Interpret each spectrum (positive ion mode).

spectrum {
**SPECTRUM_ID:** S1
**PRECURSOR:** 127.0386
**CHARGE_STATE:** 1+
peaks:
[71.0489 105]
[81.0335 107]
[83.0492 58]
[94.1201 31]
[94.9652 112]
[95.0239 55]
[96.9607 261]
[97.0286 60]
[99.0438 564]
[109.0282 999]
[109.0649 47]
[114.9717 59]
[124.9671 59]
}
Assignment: Ion formula C6H7O3+; adduct and structure open. Retention time: 0.8 min.
Peak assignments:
71.0489 = C4H7O+
81.0335 = C5H5O+
83.0492 = C5H7O+
97.0286 = C5H5O2+
99.0438 = C5H7O2+
109.0282 = C6H5O2+

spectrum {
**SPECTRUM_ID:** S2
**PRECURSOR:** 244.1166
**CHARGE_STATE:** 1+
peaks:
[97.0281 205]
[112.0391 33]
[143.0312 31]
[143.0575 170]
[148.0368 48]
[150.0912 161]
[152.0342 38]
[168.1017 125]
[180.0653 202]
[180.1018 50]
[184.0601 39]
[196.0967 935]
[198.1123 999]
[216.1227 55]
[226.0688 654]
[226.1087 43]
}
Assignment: Ion formula C11H18NO5+; adduct and structure open. Class: Carboxylic acids and derivatives. Retention time: 0.7 min.
Peak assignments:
97.0281 = C5H5O2+
150.0912 = C9H12NO+
168.1017 = C9H14NO2+
180.0653 = C9H10NO3+
180.1018 = C10H14NO2+
196.0967 = C10H14NO3+
198.1123 = C10H16NO3+
216.1227 = C10H18NO4+

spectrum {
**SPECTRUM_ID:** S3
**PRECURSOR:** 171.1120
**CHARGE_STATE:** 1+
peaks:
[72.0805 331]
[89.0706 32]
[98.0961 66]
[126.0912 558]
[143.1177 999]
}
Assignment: Ion formula C8H15N2O2+; adduct and structure open. Class: Carboxylic acids and derivatives. Retention time: 1.2 min.
Peak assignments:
72.0805 = C4H10N+
98.0961 = C6H12N+
126.0912 = C7H12NO+
143.1177 = C7H15N2O+

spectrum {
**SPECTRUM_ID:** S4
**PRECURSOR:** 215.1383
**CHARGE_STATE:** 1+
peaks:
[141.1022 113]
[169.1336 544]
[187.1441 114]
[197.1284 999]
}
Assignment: C10H19N2O3+; most likely C10H18N2O3 as [M+H]+. No structure assigned. Retention time: 1.3 min.
Peak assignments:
141.1022 = C7H13N2O+
169.1336 = C9H17N2O+
187.1441 = C9H19N2O2+
197.1284 = C10H17N2O2+
Possible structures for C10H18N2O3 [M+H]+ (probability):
Dethiobiotin, CC1NC(=O)NC1CCCCCC(=O)O, p=12%
something else, p=88%

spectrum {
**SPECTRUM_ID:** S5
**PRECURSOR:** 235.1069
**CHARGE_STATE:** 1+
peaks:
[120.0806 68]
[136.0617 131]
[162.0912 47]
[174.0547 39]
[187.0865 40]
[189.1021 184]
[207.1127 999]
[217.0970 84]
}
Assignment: Tentative composition C12H15N2O3+. Retention time: 1.4 min.
Peak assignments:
120.0806 = C8H10N+
162.0912 = C10H12NO+
187.0865 = C11H11N2O+
189.1021 = C11H13N2O+
207.1127 = C11H15N2O2+
217.0970 = C12H13N2O2+

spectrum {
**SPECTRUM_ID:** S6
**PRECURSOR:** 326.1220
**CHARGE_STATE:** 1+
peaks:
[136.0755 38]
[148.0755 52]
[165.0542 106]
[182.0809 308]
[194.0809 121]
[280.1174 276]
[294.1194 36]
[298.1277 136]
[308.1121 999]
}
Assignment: Ion formula C15H20NO7+; adduct and structure open. Class: Carboxylic acids and derivatives. Retention time: 0.8 min.
Peak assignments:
148.0755 = C9H10NO+
165.0542 = C9H9O3+
182.0809 = C9H12NO3+
194.0809 = C10H12NO3+
280.1174 = C14H18NO5+
298.1277 = C14H20NO6+
308.1121 = C15H18NO6+
Possible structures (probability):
N-Fructosyl tyrosine, O=C(O)C(Cc1ccc(O)cc1)NCC1(O)OC(CO)C(O)C1O as [M+H-H2O]+, p=30%
O=C(O)CCCC(NC(Cc1ccc(O)cc1)C(=O)O)C(=O)O as [M+H]+, p=11%
O=C(O)C(Cc1ccc(O)cc1)NCC(=O)C(O)C(O)C(O)CO as [M+H-H2O]+, p=6%
N-(1-deoxy-fructopyranos-1-yl)-tyrosine betaine, O=C(O)C(Cc1ccc(O)cc1)NCC1(O)OCC(O)C(O)C1O as [M+H-H2O]+, p=4%
something else, p=49%

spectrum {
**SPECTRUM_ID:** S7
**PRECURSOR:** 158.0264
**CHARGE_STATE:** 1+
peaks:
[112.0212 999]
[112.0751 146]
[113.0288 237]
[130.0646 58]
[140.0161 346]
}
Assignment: C6H8NO2S+; most likely C6H7NO2S as [M+H]+. No structure assigned. Retention time: 1.2 min.
Peak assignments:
112.0212 = C5H6NS+
140.0161 = C6H6NOS+

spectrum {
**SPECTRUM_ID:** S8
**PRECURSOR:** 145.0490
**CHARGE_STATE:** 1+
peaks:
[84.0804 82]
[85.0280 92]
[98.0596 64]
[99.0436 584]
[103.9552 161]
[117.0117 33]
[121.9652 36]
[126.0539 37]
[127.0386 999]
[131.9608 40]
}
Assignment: Ion formula C6H9O4+; adduct and structure open. Another ion of the same compound would help confirm this. Retention time: 0.7 min.
Peak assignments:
85.0280 = C4H5O2+
99.0436 = C5H7O2+
127.0386 = C6H7O3+

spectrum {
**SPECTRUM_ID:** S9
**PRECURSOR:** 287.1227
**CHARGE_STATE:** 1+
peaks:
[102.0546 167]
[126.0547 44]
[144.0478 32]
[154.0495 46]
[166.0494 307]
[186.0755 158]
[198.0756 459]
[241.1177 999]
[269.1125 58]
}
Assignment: C12H19N2O6+; most likely C12H18N2O6 as [M+H]+. No structure assigned. Class: Carboxylic acids and derivatives. Retention time: 1.2 min.
Peak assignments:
102.0546 = C4H8NO2+
126.0547 = C6H8NO2+
154.0495 = C7H8NO3+
166.0494 = C8H8NO3+
186.0755 = C8H12NO4+
198.0756 = C9H12NO4+
241.1177 = C11H17N2O4+
269.1125 = C12H17N2O5+

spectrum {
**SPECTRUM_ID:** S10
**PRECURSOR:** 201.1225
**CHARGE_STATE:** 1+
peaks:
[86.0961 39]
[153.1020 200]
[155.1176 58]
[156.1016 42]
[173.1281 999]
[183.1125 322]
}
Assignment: C9H17N2O3+; most likely C9H16N2O3 as [M+H]+. No structure assigned. Retention time: 1.2 min.
Peak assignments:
153.1020 = C8H13N2O+
155.1176 = C8H15N2O+
156.1016 = C8H14NO2+
173.1281 = C8H17N2O2+
183.1125 = C9H15N2O2+
Possible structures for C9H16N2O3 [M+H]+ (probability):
Cyclo-(Ile-Ser), CCC(C)C1NC(=O)C(CO)NC1=O, p=6%
CC(C)CC1N=C(O)C(CO)N=C1O, p=6%
something else, p=88%

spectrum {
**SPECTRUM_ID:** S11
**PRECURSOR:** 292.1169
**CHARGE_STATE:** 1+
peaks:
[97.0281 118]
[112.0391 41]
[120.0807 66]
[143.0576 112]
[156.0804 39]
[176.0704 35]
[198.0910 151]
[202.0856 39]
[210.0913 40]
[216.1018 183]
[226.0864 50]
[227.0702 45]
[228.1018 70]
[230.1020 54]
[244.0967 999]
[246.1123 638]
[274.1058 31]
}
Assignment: Tentative composition C15H18NO5+. Retention time: 1.1 min.
Peak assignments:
97.0281 = C5H5O2+
112.0391 = C5H6NO2+
120.0807 = C8H10N+
198.0910 = C13H12NO+
216.1018 = C13H14NO2+
226.0864 = C14H12NO2+
227.0702 = C14H11O3+
228.1018 = C14H14NO2+
244.0967 = C14H14NO3+
246.1123 = C14H16NO3+

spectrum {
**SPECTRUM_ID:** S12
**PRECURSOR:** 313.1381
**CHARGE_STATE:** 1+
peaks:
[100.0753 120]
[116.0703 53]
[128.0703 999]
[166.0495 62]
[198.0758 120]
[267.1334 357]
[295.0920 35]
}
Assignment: C14H21N2O6+; most likely C14H20N2O6 as [M+H]+. No structure assigned. Class: Carboxylic acids and derivatives. Retention time: 1.2 min.
Peak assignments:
100.0753 = C5H10NO+
116.0703 = C5H10NO2+
128.0703 = C6H10NO2+
166.0495 = C8H8NO3+
198.0758 = C9H12NO4+
267.1334 = C13H19N2O4+

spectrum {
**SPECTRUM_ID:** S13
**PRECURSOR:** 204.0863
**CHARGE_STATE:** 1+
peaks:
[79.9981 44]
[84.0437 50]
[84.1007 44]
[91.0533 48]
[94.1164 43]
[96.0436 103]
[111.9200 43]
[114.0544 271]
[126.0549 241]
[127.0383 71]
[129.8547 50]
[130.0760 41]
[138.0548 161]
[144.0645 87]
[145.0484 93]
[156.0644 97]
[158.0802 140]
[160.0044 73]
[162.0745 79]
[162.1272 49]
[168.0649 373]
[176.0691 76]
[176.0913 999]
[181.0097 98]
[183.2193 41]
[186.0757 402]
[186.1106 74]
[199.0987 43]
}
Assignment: Ion formula C8H14NO5+; adduct and structure open. Retention time: 0.2 min.
Peak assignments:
84.0437 = C4H6NO+
91.0533 = C7H7+
96.0436 = C5H6NO+
114.0544 = C5H8NO2+
126.0549 = C6H8NO2+
127.0383 = C6H7O3+
138.0548 = C7H8NO2+
144.0645 = C6H10NO3+
145.0484 = C6H9O4+
156.0644 = C7H10NO3+
158.0802 = C7H12NO3+
168.0649 = C8H10NO3+
176.0913 = C7H14NO4+
186.0757 = C8H12NO4+
Possible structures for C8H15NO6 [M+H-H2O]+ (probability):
CN(C=O)C1C(O)OC(CO)C(O)C1O, p=11%
something else, p=89%

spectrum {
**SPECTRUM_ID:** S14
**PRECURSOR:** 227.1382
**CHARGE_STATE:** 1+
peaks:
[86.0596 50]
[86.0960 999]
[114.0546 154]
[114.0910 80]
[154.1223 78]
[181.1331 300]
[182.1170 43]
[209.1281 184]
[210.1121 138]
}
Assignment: C11H19N2O3+; most likely C11H18N2O3 as [M+H]+. No structure assigned. Class: Carboxylic acids and derivatives. Retention time: 1.6 min.
Peak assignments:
86.0596 = C4H8NO+
86.0960 = C5H12N+
114.0546 = C5H8NO2+
114.0910 = C6H12NO+
154.1223 = C9H16NO+
181.1331 = C10H17N2O+
182.1170 = C10H16NO2+
209.1281 = C11H17N2O2+
210.1121 = C11H16NO3+
Possible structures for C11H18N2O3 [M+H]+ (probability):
CC(C)CC1NC(=O)C2C(O)CCN2C1=O, p=27%
cyclo(L-Leu-L-4-Hyp), CC(C)CC1NC(=O)C2CC(O)CN2C1=O, p=12%
cyclo(2-Hydroxy-Pro-Leu), CC(C)CC1NC(=O)C2(O)CCCN2C1=O, p=9%
CCC(C)C1NC(=O)C2C(O)CCN2C1=O, p=6%
CC(C)CC1N=C(O)C2CCC(O)N2C1=O, p=6%
something else, p=40%

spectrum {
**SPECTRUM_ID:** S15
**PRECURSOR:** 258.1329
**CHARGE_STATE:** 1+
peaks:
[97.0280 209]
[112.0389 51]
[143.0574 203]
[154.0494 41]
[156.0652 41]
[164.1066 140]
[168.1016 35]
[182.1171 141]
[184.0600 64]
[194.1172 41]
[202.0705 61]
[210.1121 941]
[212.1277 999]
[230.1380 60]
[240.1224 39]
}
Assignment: Ion formula C12H20NO5+; adduct and structure open. Class: Carboxylic acids and derivatives. Retention time: 0.9 min.
Peak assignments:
97.0280 = C5H5O2+
112.0389 = C5H6NO2+
154.0494 = C7H8NO3+
156.0652 = C7H10NO3+
164.1066 = C10H14NO+
182.1171 = C10H16NO2+
184.0600 = C8H10NO4+
194.1172 = C11H16NO2+
202.0705 = C8H12NO5+
210.1121 = C11H16NO3+
212.1277 = C11H18NO3+
230.1380 = C11H20NO4+

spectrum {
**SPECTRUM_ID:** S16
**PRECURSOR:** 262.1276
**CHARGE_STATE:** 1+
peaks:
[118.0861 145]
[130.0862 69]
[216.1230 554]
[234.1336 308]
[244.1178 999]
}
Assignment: Ion formula C11H20NO6+; adduct and structure open. Another ion of the same compound would help confirm this. Retention time: 0.7 min.
Peak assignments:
118.0861 = C5H12NO2+
130.0862 = C6H12NO2+
216.1230 = C10H18NO4+
234.1336 = C10H20NO5+
244.1178 = C11H18NO5+

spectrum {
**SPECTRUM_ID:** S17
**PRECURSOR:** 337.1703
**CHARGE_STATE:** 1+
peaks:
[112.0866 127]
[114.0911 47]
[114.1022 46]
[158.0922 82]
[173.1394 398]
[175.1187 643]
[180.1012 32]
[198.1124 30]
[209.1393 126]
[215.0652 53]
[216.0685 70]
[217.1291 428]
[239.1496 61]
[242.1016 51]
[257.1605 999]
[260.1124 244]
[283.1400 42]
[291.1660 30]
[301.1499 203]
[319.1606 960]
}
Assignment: C12H25N4O7+; most likely C12H24N4O7 as [M+H]+. No structure assigned. Retention time: 0.6 min.
Peak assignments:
112.0866 = C5H10N3+
114.0911 = C6H12NO+
114.1022 = C5H12N3+
158.0922 = C6H12N3O2+
173.1394 = C7H17N4O+
175.1187 = C6H15N4O2+
209.1393 = C10H17N4O+
217.1291 = C8H17N4O3+
239.1496 = C11H19N4O2+
242.1016 = C11H16NO5+
257.1605 = C11H21N4O3+
260.1124 = C11H18NO6+
283.1400 = C12H19N4O4+
301.1499 = C12H21N4O5+
319.1606 = C12H23N4O6+
Possible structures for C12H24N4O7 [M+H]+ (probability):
N2-Fructopyranosylarginine, N=C(N)NCCCC(NCC1(O)OCC(O)C(O)C1O)C(=O)O, p=17%
NC(N)=NCCCC(NC(C=O)C(O)C(O)C(O)CO)C(=O)O (in silico), p=8%
NC(N)=NCCCC(NC1C(O)OC(CO)C(O)C1O)C(=O)O, p=7%
NC(N)=NCCCC(NCC(=O)C(O)C(O)C(O)CO)C(=O)O, p=6%
something else, p=62%

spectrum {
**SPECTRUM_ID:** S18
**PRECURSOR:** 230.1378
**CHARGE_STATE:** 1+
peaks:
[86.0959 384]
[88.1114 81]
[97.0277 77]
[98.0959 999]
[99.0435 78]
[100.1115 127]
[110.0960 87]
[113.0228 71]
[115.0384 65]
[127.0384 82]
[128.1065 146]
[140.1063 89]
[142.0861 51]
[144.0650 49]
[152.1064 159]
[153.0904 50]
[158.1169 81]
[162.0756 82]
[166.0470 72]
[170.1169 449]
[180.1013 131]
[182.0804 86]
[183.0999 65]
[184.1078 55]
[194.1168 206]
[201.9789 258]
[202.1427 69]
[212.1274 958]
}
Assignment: Ion formula C11H20NO4+; adduct and structure open. Retention time: 0.8 min.
Peak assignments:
86.0959 = C5H12N+
88.1114 = C5H14N+
97.0277 = C5H5O2+
98.0959 = C6H12N+
99.0435 = C5H7O2+
100.1115 = C6H14N+
110.0960 = C7H12N+
113.0228 = C5H5O3+
115.0384 = C5H7O3+
127.0384 = C6H7O3+
128.1065 = C7H14NO+
140.1063 = C8H14NO+
142.0861 = C7H12NO2+
144.0650 = C6H10NO3+
152.1064 = C9H14NO+
153.0904 = C9H13O2+
158.1169 = C8H16NO2+
162.0756 = C6H12NO4+
170.1169 = C9H16NO2+
180.1013 = C10H14NO2+
182.0804 = C9H12NO3+
194.1168 = C11H16NO2+
202.1427 = C10H20NO3+
212.1274 = C11H18NO3+

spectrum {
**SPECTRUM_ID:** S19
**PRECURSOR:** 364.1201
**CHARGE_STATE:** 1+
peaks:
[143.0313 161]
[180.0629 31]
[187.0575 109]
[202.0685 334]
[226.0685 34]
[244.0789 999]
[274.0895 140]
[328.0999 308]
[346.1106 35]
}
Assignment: C12H23NNaO10+; most likely C12H23NO10 as [M+Na]+. No structure assigned. Retention time: 0.6 min.
Peak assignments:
143.0313 = C4H8NaO4+
187.0575 = C6H12NaO5+
202.0685 = C6H13NNaO5+
244.0789 = C8H15NNaO6+
274.0895 = C9H17NNaO7+

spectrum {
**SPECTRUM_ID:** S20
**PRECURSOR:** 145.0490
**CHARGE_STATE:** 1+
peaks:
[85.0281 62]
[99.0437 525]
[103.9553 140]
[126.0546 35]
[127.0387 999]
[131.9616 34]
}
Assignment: Ion formula C6H9O4+; adduct and structure open. Retention time: 0.1 min.
Peak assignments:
85.0281 = C4H5O2+
99.0437 = C5H7O2+
127.0387 = C6H7O3+

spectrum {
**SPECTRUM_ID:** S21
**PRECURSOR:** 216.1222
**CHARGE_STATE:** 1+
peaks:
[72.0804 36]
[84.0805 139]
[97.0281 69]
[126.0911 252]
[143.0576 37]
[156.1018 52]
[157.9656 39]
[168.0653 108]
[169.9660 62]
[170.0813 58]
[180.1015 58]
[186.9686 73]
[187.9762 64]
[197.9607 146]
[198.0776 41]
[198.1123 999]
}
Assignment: Ion formula C10H18NO4+; adduct and structure open. Retention time: 0.7 min.
Peak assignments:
84.0805 = C5H10N+
97.0281 = C5H5O2+
126.0911 = C7H12NO+
156.1018 = C8H14NO2+
168.0653 = C8H10NO3+
170.0813 = C8H12NO3+
180.1015 = C10H14NO2+
198.1123 = C10H16NO3+

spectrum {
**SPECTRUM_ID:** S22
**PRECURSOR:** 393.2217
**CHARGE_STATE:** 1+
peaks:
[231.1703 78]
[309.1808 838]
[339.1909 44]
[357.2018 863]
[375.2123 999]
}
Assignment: C17H33N2O8+; most likely C17H32N2O8 as [M+H]+. No structure assigned. Retention time: 1.3 min.
Peak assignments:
231.1703 = C11H23N2O3+
309.1808 = C16H25N2O4+
339.1909 = C17H27N2O5+
357.2018 = C17H29N2O6+
375.2123 = C17H31N2O7+

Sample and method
Source: Aspergillus sp. 3G and Phellinus noxius
Instrument: LTQ Orbitrap Elite
Preparation in this study: Coculture extract analysed by LC-MS/MS on an LTQ Orbitrap Elite in positive mode.
Treatment: co-culture with Phellinus noxius
Strain: 3G
Method: positive mode, LTQ Orbitrap Elite
Project: Aspergillus 3G cocultured with Phellinus noxius
Keywords: Aspergillus, Phellinus, fellutamides
